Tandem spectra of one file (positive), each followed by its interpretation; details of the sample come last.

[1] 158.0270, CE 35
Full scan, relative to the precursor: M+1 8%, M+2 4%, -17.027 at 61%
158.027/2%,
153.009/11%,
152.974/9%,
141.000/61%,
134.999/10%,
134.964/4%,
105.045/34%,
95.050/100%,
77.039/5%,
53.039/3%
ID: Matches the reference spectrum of Benzenesulfonamide. Formula C6H7NO2S, ion [M+H]+, structure N=S(=O)(O)c1ccccc1. Stereochemistry is not determined. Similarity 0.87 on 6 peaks. RT 15.6 min.
Fragment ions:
53.039 C4H5+ (C2H3NO2S lost)
77.039 C6H5+ phenyl
95.050 C6H7O+ (HNOS lost)
141.000 C6H5O2S+ (NH3 lost)
158.027 C6H8NO2S+ precursor

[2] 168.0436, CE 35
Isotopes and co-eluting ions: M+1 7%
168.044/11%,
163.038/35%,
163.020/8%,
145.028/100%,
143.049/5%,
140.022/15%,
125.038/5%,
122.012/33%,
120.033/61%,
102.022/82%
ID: Not annotated. RT 15.7 min.

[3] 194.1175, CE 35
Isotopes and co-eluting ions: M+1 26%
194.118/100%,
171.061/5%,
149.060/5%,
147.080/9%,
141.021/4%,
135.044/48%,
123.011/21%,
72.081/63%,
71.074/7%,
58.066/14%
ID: The ion is C11H16NO2+. RT 15.7 min.
Fragment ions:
58.066 C3H8N+ (C8H8O2 lost)
72.081 C4H10N+ (C7H6O2 lost)
135.044 C8H7O2+ (C3H9N lost)
147.080 C10H11O+ (CH5NO lost)
149.060 C9H9O2+ (C2H7N lost)
194.118 C11H16NO2+ precursor

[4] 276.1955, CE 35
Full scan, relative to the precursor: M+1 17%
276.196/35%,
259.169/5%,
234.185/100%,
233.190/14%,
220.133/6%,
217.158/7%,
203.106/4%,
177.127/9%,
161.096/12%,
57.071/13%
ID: The ion is C17H26NO2+. RT 15.7 min.
Fragment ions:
57.071 C4H9+
161.096 C11H13O+ (C6H13NO lost)
177.127 C12H17O+ (C5H9NO lost)
217.158 C15H21O+ (C2H5NO lost)
220.133 C13H18NO2+ (C4H8 lost)
233.190 C16H25O+ (HNCO lost)
234.185 C15H24NO+ (C2H2O lost)
259.169 C17H23O2+ (NH3 lost)
276.196 C17H26NO2+ precursor
Chance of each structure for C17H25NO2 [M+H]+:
CC(C)(C)c1cc(C2CC(=O)N2)cc(C(C)(C)C)c1O (in silico) (10%)
3-(3,5-ditert-butyl-2-hydroxyphenyl)prop-2-enamide, CC(C)(C)c1cc(C=CC(N)=O)c(O)c(C(C)(C)C)c1 (3%)
something else (87%)

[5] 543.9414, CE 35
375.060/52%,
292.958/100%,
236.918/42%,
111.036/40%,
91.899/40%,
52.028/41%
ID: Unassigned. RT 15.7 min.

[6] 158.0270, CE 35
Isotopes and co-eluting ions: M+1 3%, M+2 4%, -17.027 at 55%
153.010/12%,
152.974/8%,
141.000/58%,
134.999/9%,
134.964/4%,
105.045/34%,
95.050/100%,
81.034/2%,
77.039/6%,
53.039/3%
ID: Level 2: Benzenesulfonamide | C6H7NO2S | [M+H]+ | N=S(=O)(O)c1ccccc1. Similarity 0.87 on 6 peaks. RT 15.8 min.
Fragment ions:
53.039 C4H5+ (C2H3NO2S lost)
77.039 C6H5+ phenyl
81.034 C5H5O+ (CH3NOS lost)
95.050 C6H7O+ (HNOS lost)
141.000 C6H5O2S+ (NH3 lost)

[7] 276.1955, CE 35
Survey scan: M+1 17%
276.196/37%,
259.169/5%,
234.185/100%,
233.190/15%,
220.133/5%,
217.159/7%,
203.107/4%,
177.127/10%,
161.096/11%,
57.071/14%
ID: The ion is C17H26NO2+. RT 15.9 min.
Fragment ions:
57.071 C4H9+
161.096 C11H13O+ (C6H13NO lost)
177.127 C12H17O+ (C5H9NO lost)
217.159 C15H21O+ (C2H5NO lost)
220.133 C13H18NO2+ (C4H8 lost)
233.190 C16H25O+ (HNCO lost)
234.185 C15H24NO+ (C2H2O lost)
259.169 C17H23O2+ (NH3 lost)
276.196 C17H26NO2+ precursor
Chance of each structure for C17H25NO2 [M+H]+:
CC(C)(C)c1cc(C2CC(=O)N2)cc(C(C)(C)C)c1O (in silico) (10%)
3-(3,5-ditert-butyl-2-hydroxyphenyl)prop-2-enamide, CC(C)(C)c1cc(C=CC(N)=O)c(O)c(C(C)(C)C)c1 (3%)
something else (87%)

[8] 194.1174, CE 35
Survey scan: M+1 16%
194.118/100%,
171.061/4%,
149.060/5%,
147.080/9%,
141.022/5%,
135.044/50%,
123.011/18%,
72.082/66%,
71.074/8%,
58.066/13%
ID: The ion is C11H16NO2+. RT 15.9 min.
Fragment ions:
58.066 C3H8N+ (C8H8O2 lost)
72.082 C4H10N+ (C7H6O2 lost)
135.044 C8H7O2+ (C3H9N lost)
147.080 C10H11O+ (CH5NO lost)
149.060 C9H9O2+ (C2H7N lost)
194.118 C11H16NO2+ precursor

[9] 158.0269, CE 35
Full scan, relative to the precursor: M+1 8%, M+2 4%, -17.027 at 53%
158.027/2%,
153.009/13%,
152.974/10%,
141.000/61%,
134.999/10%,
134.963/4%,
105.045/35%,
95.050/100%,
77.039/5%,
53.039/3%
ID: Level 2: Benzenesulfonamide | C6H7NO2S | [M+H]+ | N=S(=O)(O)c1ccccc1. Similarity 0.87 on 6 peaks. RT 16.0 min.
Fragment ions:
53.039 C4H5+ (C2H3NO2S lost)
77.039 C6H5+ phenyl
95.050 C6H7O+ (HNOS lost)
141.000 C6H5O2S+ (NH3 lost)
158.027 C6H8NO2S+ precursor

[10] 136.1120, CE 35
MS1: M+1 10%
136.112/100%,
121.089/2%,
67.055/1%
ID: The ion is C9H14N+. RT 16.0 min.
Fragment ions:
67.055 C5H7+ (C4H7N lost)
121.089 C8H11N+•
136.112 C9H14N+ precursor

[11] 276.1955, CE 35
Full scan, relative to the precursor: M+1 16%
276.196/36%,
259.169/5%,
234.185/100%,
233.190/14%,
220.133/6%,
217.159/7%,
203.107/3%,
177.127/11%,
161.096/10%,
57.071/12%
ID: The ion is C17H26NO2+. RT 16.1 min.
Fragment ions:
57.071 C4H9+
161.096 C11H13O+ (C6H13NO lost)
177.127 C12H17O+ (C5H9NO lost)
217.159 C15H21O+ (C2H5NO lost)
220.133 C13H18NO2+ (C4H8 lost)
233.190 C16H25O+ (HNCO lost)
234.185 C15H24NO+ (C2H2O lost)
259.169 C17H23O2+ (NH3 lost)
276.196 C17H26NO2+ precursor
Chance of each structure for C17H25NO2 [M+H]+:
CC(C)(C)c1cc(C2CC(=O)N2)cc(C(C)(C)C)c1O (in silico) (10%)
3-(3,5-ditert-butyl-2-hydroxyphenyl)prop-2-enamide, CC(C)(C)c1cc(C=CC(N)=O)c(O)c(C(C)(C)C)c1 (3%)
something else (87%)

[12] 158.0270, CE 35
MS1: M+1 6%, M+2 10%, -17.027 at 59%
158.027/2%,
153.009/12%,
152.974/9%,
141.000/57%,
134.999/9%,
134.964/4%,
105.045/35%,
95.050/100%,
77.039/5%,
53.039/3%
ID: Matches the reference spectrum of Benzenesulfonamide. Formula C6H7NO2S, ion [M+H]+, structure N=S(=O)(O)c1ccccc1. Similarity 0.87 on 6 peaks. RT 16.2 min.
Fragment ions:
53.039 C4H5+ (C2H3NO2S lost)
77.039 C6H5+ phenyl
95.050 C6H7O+ (HNOS lost)
141.000 C6H5O2S+ (NH3 lost)
158.027 C6H8NO2S+ precursor

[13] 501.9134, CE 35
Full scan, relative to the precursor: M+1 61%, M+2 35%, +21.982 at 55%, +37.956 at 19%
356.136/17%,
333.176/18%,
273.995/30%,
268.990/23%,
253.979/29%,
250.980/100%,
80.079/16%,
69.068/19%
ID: Unassigned. RT 16.2 min.

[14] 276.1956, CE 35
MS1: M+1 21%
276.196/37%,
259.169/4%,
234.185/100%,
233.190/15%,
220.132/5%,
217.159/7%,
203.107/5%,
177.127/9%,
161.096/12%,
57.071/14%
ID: The ion is C17H26NO2+. RT 16.2 min.
Fragment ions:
57.071 C4H9+
161.096 C11H13O+ (C6H13NO lost)
177.127 C12H17O+ (C5H9NO lost)
203.107 C13H15O2+ (C4H11N lost)
217.159 C15H21O+ (C2H5NO lost)
233.190 C16H25O+ (HNCO lost)
234.185 C15H24NO+ (C2H2O lost)
259.169 C17H23O2+ (NH3 lost)
276.196 C17H26NO2+ precursor
Chance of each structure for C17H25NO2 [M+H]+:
CC(C)(C)c1cc(C2CC(=O)N2)cc(C(C)(C)C)c1O (in silico) (10%)
3-(3,5-ditert-butyl-2-hydroxyphenyl)prop-2-enamide, CC(C)(C)c1cc(C=CC(N)=O)c(O)c(C(C)(C)C)c1 (3%)
something else (87%)

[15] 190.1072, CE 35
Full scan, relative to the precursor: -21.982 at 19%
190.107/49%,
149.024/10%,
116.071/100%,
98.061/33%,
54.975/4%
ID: The ion is C8H16NO4+. Class: Carboxylic acids and derivatives. RT 16.3 min.
Fragment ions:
98.061 C5H8NO+ (C3H8O3 lost)
116.071 C5H10NO2+ (C3H6O2 lost)
190.107 C8H16NO4+ precursor

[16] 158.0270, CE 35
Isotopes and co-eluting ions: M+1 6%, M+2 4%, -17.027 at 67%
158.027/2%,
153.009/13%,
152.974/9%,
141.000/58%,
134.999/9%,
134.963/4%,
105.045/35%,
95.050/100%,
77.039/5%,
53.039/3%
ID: Benzenesulfonamide, C6H7NO2S, [M+H]+, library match (level 2). SMILES N=S(=O)(O)c1ccccc1 Isomers are not excluded. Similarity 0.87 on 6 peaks. RT 16.3 min.
Fragment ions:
53.039 C4H5+ (C2H3NO2S lost)
77.039 C6H5+ phenyl
95.050 C6H7O+ (HNOS lost)
141.000 C6H5O2S+ (NH3 lost)
158.027 C6H8NO2S+ precursor

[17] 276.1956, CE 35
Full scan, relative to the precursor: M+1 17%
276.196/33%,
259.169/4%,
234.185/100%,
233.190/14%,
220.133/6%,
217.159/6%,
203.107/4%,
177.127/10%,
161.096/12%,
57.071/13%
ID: The ion is C17H26NO2+. RT 16.4 min.
Fragment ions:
57.071 C4H9+
161.096 C11H13O+ (C6H13NO lost)
177.127 C12H17O+ (C5H9NO lost)
217.159 C15H21O+ (C2H5NO lost)
220.133 C13H18NO2+ (C4H8 lost)
233.190 C16H25O+ (HNCO lost)
234.185 C15H24NO+ (C2H2O lost)
259.169 C17H23O2+ (NH3 lost)
276.196 C17H26NO2+ precursor
Chance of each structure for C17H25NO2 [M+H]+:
CC(C)(C)c1cc(C2CC(=O)N2)cc(C(C)(C)C)c1O (in silico) (10%)
3-(3,5-ditert-butyl-2-hydroxyphenyl)prop-2-enamide, CC(C)(C)c1cc(C=CC(N)=O)c(O)c(C(C)(C)C)c1 (3%)
something else (87%)

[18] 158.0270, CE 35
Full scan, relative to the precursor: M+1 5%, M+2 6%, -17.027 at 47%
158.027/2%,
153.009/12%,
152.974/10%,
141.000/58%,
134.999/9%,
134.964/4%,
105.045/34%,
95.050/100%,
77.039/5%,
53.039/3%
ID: Putatively Benzenesulfonamide (C6H7NO2S, [M+H]+): N=S(=O)(O)c1ccccc1. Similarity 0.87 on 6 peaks. RT 16.5 min.
Fragment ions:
53.039 C4H5+ (C2H3NO2S lost)
77.039 C6H5+ phenyl
95.050 C6H7O+ (HNOS lost)
141.000 C6H5O2S+ (NH3 lost)
158.027 C6H8NO2S+ precursor

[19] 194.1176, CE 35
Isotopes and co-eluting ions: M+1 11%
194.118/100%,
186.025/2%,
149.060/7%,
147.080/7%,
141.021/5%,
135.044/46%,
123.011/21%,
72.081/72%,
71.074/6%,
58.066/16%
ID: The ion is C11H16NO2+. RT 16.5 min.
Fragment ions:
58.066 C3H8N+ (C8H8O2 lost)
72.081 C4H10N+ (C7H6O2 lost)
135.044 C8H7O2+ (C3H9N lost)
147.080 C10H11O+ (CH5NO lost)
149.060 C9H9O2+ (C2H7N lost)
194.118 C11H16NO2+ precursor

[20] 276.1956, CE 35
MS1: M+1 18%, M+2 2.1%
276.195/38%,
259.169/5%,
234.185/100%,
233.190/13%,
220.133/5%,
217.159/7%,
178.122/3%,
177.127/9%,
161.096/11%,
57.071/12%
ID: The ion is C17H26NO2+. RT 16.6 min.
Fragment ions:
57.071 C4H9+
161.096 C11H13O+ (C6H13NO lost)
177.127 C12H17O+ (C5H9NO lost)
217.159 C15H21O+ (C2H5NO lost)
220.133 C13H18NO2+ (C4H8 lost)
233.190 C16H25O+ (HNCO lost)
234.185 C15H24NO+ (C2H2O lost)
259.169 C17H23O2+ (NH3 lost)
276.195 C17H26NO2+ precursor
Chance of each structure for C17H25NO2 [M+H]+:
CC(C)(C)c1cc(C2CC(=O)N2)cc(C(C)(C)C)c1O (in silico) (10%)
3-(3,5-ditert-butyl-2-hydroxyphenyl)prop-2-enamide, CC(C)(C)c1cc(C=CC(N)=O)c(O)c(C(C)(C)C)c1 (3%)
something else (87%)

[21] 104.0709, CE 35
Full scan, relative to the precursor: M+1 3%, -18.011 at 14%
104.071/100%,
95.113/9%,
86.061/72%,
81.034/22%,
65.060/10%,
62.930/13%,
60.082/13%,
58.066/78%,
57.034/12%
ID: Likely formula C4H9NO2 ([M+H]+, ion C4H10NO2+). Class: Carboxylic acids and derivatives. RT 16.7 min.
Fragment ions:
57.034 C3H5O+ (CH5NO lost)
58.066 C3H8N+ (CH2O2 lost)
60.082 C3H10N+ (CO2 lost)
86.061 C4H8NO+ (H2O lost)
104.071 C4H10NO2+ precursor
Chance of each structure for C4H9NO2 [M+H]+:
3-aminoisobutanoic acid, CC(CN)C(=O)O (45%)
something else (55%)

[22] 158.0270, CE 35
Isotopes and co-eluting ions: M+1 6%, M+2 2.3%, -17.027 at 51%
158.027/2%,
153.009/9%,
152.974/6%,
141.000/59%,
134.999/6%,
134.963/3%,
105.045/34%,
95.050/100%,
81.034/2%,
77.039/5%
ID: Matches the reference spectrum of Benzenesulfonamide. Formula C6H7NO2S, ion [M+H]+, structure c1cccc(S(=N)(=O)O)c1. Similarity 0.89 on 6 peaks. RT 16.7 min.
Fragment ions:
77.039 C6H5+ phenyl
81.034 C5H5O+ (CH3NOS lost)
95.050 C6H7O+ (HNOS lost)
141.000 C6H5O2S+ (NH3 lost)
158.027 C6H8NO2S+ precursor

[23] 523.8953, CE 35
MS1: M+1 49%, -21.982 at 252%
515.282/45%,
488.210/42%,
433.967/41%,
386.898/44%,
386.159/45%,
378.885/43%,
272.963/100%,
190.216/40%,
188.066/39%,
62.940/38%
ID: No confident match or formula. RT 16.7 min.

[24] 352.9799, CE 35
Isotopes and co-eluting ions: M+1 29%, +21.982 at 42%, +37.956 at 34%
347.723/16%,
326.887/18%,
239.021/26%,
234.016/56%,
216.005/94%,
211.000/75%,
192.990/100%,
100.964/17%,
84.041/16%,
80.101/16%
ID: No annotation. RT 16.8 min.

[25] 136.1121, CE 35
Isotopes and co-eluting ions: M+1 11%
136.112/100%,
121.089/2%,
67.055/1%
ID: The ion is C9H14N+. RT 16.8 min.
Fragment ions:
67.055 C5H7+ (C4H7N lost)
121.089 C8H11N+•
136.112 C9H14N+ precursor

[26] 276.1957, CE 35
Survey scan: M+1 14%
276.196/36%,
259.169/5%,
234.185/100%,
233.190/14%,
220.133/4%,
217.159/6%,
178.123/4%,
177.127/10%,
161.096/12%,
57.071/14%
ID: The ion is C17H26NO2+. RT 16.8 min.
Fragment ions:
57.071 C4H9+
161.096 C11H13O+ (C6H13NO lost)
177.127 C12H17O+ (C5H9NO lost)
217.159 C15H21O+ (C2H5NO lost)
220.133 C13H18NO2+ (C4H8 lost)
233.190 C16H25O+ (HNCO lost)
234.185 C15H24NO+ (C2H2O lost)
259.169 C17H23O2+ (NH3 lost)
276.196 C17H26NO2+ precursor
Chance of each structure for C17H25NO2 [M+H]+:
CC(C)(C)c1cc(C2CC(=O)N2)cc(C(C)(C)C)c1O (in silico) (10%)
3-(3,5-ditert-butyl-2-hydroxyphenyl)prop-2-enamide, CC(C)(C)c1cc(C=CC(N)=O)c(O)c(C(C)(C)C)c1 (3%)
something else (87%)

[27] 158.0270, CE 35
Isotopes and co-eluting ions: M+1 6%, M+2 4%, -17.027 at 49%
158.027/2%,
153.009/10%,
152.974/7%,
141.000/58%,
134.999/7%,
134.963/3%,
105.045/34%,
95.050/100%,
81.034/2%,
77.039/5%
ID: Level 2: Benzenesulfonamide | C6H7NO2S | [M+H]+ | N=S(=O)(O)c1ccccc1 A positional isomer or stereoisomer could give the same spectrum. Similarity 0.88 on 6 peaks. RT 16.9 min.
Fragment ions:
77.039 C6H5+ phenyl
81.034 C5H5O+ (CH3NOS lost)
95.050 C6H7O+ (HNOS lost)
141.000 C6H5O2S+ (NH3 lost)
158.027 C6H8NO2S+ precursor

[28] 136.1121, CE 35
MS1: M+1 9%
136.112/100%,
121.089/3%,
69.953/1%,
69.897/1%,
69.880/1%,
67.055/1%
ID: The ion is C9H14N+. RT 17.0 min.
Fragment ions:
67.055 C5H7+ (C4H7N lost)
121.089 C8H11N+•
136.112 C9H14N+ precursor

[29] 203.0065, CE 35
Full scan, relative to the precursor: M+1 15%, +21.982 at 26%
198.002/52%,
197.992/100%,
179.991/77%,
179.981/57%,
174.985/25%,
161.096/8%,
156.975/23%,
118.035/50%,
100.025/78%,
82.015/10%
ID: No confident match or formula. RT 17.0 min.

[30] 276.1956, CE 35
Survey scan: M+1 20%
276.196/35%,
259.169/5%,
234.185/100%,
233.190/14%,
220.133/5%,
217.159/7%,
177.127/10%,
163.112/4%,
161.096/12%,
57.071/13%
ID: The ion is C17H26NO2+. RT 17.0 min.
Fragment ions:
57.071 C4H9+
161.096 C11H13O+ (C6H13NO lost)
177.127 C12H17O+ (C5H9NO lost)
217.159 C15H21O+ (C2H5NO lost)
220.133 C13H18NO2+ (C4H8 lost)
233.190 C16H25O+ (HNCO lost)
234.185 C15H24NO+ (C2H2O lost)
259.169 C17H23O2+ (NH3 lost)
276.196 C17H26NO2+ precursor
Chance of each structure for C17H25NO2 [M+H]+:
CC(C)(C)c1cc(C2CC(=O)N2)cc(C(C)(C)C)c1O (in silico) (10%)
3-(3,5-ditert-butyl-2-hydroxyphenyl)prop-2-enamide, CC(C)(C)c1cc(C=CC(N)=O)c(O)c(C(C)(C)C)c1 (3%)
something else (87%)

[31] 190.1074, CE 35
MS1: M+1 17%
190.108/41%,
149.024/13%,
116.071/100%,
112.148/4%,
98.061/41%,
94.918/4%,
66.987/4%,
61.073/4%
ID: The ion is C8H16NO4+. Class: Carboxylic acids and derivatives. RT 17.0 min.
Fragment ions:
98.061 C5H8NO+ (C3H8O3 lost)
116.071 C5H10NO2+ (C3H6O2 lost)
190.108 C8H16NO4+ precursor

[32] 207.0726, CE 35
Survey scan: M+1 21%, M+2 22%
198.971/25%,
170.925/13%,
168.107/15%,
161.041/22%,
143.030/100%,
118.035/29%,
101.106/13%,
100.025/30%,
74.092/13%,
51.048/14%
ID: Unassigned. RT 17.1 min.

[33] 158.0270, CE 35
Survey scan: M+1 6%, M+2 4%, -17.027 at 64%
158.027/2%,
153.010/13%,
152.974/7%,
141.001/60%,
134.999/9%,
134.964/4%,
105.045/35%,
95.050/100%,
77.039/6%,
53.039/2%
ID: Neutral formula C6H7NO2S ([M+H]+); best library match Benzenesulfonamide, SMILES N=S(=O)(O)c1ccccc1. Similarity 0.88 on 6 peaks. RT 17.1 min.
Fragment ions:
53.039 C4H5+ (C2H3NO2S lost)
77.039 C6H5+ phenyl
95.050 C6H7O+ (HNOS lost)
141.001 C6H5O2S+ (NH3 lost)
158.027 C6H8NO2S+ precursor

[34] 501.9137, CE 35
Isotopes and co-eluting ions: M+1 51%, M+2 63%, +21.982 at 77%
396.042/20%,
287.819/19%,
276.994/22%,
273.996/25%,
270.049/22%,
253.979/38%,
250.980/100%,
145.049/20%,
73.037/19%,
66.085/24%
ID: Unknown. RT 17.1 min.

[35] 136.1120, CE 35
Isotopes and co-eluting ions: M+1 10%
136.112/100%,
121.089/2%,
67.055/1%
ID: The ion is C9H14N+. RT 17.1 min.
Fragment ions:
67.055 C5H7+ (C4H7N lost)
121.089 C8H11N+•
136.112 C9H14N+ precursor

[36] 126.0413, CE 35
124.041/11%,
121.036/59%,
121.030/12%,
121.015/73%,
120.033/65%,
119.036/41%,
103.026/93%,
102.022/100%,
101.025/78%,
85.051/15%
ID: Unassigned. RT 17.2 min.

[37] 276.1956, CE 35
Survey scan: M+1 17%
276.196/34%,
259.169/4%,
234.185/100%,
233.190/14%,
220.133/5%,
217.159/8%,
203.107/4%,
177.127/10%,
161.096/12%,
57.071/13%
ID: The ion is C17H26NO2+. RT 17.2 min.
Fragment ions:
57.071 C4H9+
161.096 C11H13O+ (C6H13NO lost)
177.127 C12H17O+ (C5H9NO lost)
217.159 C15H21O+ (C2H5NO lost)
220.133 C13H18NO2+ (C4H8 lost)
233.190 C16H25O+ (HNCO lost)
234.185 C15H24NO+ (C2H2O lost)
259.169 C17H23O2+ (NH3 lost)
276.196 C17H26NO2+ precursor
Chance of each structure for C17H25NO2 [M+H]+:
CC(C)(C)c1cc(C2CC(=O)N2)cc(C(C)(C)C)c1O (in silico) (10%)
3-(3,5-ditert-butyl-2-hydroxyphenyl)prop-2-enamide, CC(C)(C)c1cc(C=CC(N)=O)c(O)c(C(C)(C)C)c1 (3%)
something else (87%)

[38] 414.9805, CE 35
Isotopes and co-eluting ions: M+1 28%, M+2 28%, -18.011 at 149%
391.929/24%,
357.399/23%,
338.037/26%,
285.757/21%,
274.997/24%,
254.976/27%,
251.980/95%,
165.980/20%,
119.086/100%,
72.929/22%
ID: Unknown. RT 17.2 min.

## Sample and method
Acquired on: Q Exactive
Study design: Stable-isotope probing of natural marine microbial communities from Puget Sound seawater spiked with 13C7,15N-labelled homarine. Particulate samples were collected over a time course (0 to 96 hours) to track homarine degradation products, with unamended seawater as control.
Run details: method: HILIC positive mode DDA; run type: pooled QC; chromatography: HILIC; SeQuant ZIC- pHILIC (150 x 2.1mm,5um); material: Marine particulate matter
Title: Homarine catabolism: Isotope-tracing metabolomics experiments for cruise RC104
